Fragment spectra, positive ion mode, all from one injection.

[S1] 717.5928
pk 184.075 999 [C12H10NO+]
pk 89.060 115
pk 133.087 77
pk 86.097 74 [C5H12N+]
pk 125.001 69 [C2H6O4P+]
pk 576.513 48 [C33H71NO4P+]
C40H82N2O6P+; most likely C40H81N2O6P as [M+H]+. No structure assigned. Likely class: Sphingolipids. It comes off at 413 s. Collision energy 35.

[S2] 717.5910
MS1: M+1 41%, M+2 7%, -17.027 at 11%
pk 184.075 999
pk 185.078 231
pk 186.079 113
pk 86.097 113 [C5H12N+]
pk 125.001 69 [C2H6O4P+]
pk 89.060 32
[M+H]+ of SM 35:1;O2, C40H81N2O6P (rule-based lipid annotation). It comes off at 416 s. Collision energy 35.

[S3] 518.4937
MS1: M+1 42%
pk 262.253 999 [C18H32N+]
pk 264.269 246 [C18H34N+]
pk 518.494 197 [C34H64NO2+ (precursor)]
pk 280.264 113 [C18H34NO+]
pk 89.060 106
pk 82.065 87 [C5H8N+]
pk 250.253 80 [C17H32N+]
pk 473.360 56
pk 337.343 53
pk 224.811 53
pk 236.237 49 [C16H30N+]
pk 509.034 48
pk 115.870 41
The ion is C34H64NO2+. Likely class: Sphingolipids. It comes off at 418 s. Collision energy 35.

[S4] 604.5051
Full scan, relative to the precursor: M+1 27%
pk 604.505 999 [C34H71NO5P+ (precursor)]
pk 586.494 27 [C34H69NO4P+]
pk 177.128 24 [C12H17O+]
pk 89.060 23
pk 449.355 18
pk 199.893 16
pk 529.828 16
pk 263.164 15
pk 314.168 14
Level 4: C34H70NO5P | [M+H]+. It comes off at 414 s. Collision energy 35.

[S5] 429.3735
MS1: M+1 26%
pk 165.091 999 [C10H13O2+]
pk 429.373 787 [C29H49O2+ (precursor)]
pk 163.111 186 [C11H15O+]
pk 177.091 163 [C11H13O2+]
pk 149.096 155 [C10H13O+]
pk 205.123 150 [C13H17O2+]
pk 219.138 117 [C14H19O2+]
pk 191.106 90 [C12H15O2+]
pk 109.101 76 [C8H13+]
pk 414.022 74
pk 69.992 68
pk 308.067 68
pk 235.111 66
pk 184.143 65
pk 363.121 62
pk 319.716 60
pk 111.844 59
The ion is C29H49O2+. Likely class: Prenol lipids. It comes off at 417 s. Collision energy 35.
Possible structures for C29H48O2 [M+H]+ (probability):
- Cc1c(C)c2c(c(C)c1O)CCC(C)(C=CCC(C)CCCC(C)CCCC(C)C)O2 0.26
- none of these 0.74

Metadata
Species: Homo sapiens
Mass spectrometer: Obitrap ID-X Tribrid
Study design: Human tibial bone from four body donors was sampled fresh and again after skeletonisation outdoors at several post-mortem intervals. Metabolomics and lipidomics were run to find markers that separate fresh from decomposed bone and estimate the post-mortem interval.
Decomposition stage: Skeletonised
Method: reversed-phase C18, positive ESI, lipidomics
Time: 834 days post-mortem
Clinical group: deceased body donor
Material: tibial bone
Title: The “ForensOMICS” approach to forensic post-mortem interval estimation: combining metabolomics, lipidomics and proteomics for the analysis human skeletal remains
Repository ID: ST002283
